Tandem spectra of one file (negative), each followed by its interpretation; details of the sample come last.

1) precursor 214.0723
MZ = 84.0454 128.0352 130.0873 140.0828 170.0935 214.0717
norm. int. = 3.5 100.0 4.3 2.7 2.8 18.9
ann = - [C5H6NO3- (C4H6O2 lost)] [C6H12NO2- (C3O3 lost)] - - [C9H12NO5- (precursor)]
Annotation: Likely formula C9H13NO5 ([M-H]-, ion C9H12NO5-). Class: Carboxylic acids and derivatives. Estimated probability 0.97. RT = 55 s Energy setting: 30.

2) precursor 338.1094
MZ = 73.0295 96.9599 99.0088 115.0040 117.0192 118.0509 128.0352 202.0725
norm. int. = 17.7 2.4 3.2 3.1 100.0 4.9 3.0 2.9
ann = [C3H5O2-] - - - [C4H5O4-] [C4H8NO3-] - -
Annotation: Ion formula probably C12H20NO10-. Estimated probability 0.58. RT = 56 s Energy setting: 30.

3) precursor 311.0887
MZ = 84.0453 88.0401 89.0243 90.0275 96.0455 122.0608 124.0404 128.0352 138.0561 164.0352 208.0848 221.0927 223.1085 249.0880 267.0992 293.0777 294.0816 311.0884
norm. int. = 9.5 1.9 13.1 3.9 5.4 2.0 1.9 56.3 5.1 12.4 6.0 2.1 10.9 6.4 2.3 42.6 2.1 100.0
ann = [C4H6NO-] - [C3H5O3-] - [C5H6NO-] - - [C5H6NO3- (C8H9NO4 lost)] [C7H8NO2- (C6H7NO5 lost)] [C8H6NO3- (C5H9NO4 lost)] [C10H12N2O3-•] - [C11H15N2O3- (C2O4 lost)] [C12H13N2O4- (CH2O3 lost)] [C12H15N2O5- (CO2 lost)] [C13H13N2O6- (H2O lost)] - [C13H15N2O7- (precursor)]
Annotation: Likely formula C13H16N2O7 ([M-H]-, ion C13H15N2O7-). Class: Carboxylic acids and derivatives. Estimated probability 0.98. RT = 56 s Energy setting: 30.

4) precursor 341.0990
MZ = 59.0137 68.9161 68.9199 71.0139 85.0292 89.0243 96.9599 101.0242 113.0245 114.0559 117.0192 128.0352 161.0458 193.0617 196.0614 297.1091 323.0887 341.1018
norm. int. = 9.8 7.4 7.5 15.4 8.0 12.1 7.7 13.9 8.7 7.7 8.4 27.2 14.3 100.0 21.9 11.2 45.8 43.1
ann = [C2H3O2-] - - [C3H3O2-] [C4H5O2-] [C3H5O3-] - [C4H5O3-] [C5H5O3-] [C5H8NO2-] [C4H5O4-] [C5H6NO3-] [C6H9O5- (C8H8N2O3 lost)] [C9H9N2O3- (C5H8O5 lost)] [C9H10NO4- (C5H7NO4 lost)] [C13H17N2O6- (CO2 lost)] [C14H15N2O7- (H2O lost)] [C14H17N2O8- (precursor)]
Annotation: Ion formula probably C14H17N2O8-. Estimated probability 0.82. RT = 56 s Energy setting: 30.

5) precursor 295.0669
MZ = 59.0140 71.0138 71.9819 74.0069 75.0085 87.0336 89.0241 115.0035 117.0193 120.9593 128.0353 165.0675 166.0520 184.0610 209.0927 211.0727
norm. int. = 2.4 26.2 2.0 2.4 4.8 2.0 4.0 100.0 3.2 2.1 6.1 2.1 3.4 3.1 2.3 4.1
ann = - [C3H3O2-] - - [C2H3O3-] - [C3H5O3-] [C4H3O4- (C6H12O6 lost)] - - - - - - - -
Annotation: Ion formula C10H15O10-; adduct and structure open. Estimated probability 1.00. RT = 57 s Energy setting: 30.

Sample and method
MS platform: Thermo Scientific Q Exactive Plus
